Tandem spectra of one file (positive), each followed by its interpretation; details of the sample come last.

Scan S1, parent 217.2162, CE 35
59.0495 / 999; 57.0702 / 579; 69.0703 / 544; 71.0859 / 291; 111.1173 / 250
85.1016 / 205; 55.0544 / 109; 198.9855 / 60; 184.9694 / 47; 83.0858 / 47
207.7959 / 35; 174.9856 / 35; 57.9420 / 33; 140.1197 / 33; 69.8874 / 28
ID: C13H29O2+; most likely C13H28O2 as [M+H]+. No structure assigned. Estimated probability 0.99. Retention time: 151 s.
Peak formulas, by exact mass: m/z 111.1173 C8H15+; m/z 85.1016 C6H13+; m/z 83.0858 C6H11+; m/z 71.0859 C5H11+; m/z 69.0703 C5H9+; m/z 59.0495 C3H7O+; m/z 57.0702 C4H9+; m/z 55.0544 C4H7+

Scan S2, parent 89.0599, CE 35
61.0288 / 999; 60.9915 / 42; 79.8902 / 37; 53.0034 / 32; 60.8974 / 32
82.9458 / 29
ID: Ion formula C4H9O2+; adduct and structure open. Estimated probability 1.00. Retention time: 167 s.
Peak formulas, by exact mass: m/z 61.0288 C2H5O2+
Possible structures for C4H8O2 [M+H]+ (probability): Ethyl acetate, CCOC(C)=O (0.12); Isopropyl formate, CC(C)OC=O (0.03); something else (0.85)

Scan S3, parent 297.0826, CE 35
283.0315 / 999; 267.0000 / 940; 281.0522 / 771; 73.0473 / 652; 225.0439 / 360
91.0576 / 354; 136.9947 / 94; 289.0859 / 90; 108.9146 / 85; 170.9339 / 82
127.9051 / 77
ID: No confident match or formula. Retention time: 186 s.

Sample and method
Sample origin: Vibrio cholerae
MS platform: Thermo Fusion Orbitrap
Material: bacterial cells
Method: rp pos
Strain: N16961 background
Run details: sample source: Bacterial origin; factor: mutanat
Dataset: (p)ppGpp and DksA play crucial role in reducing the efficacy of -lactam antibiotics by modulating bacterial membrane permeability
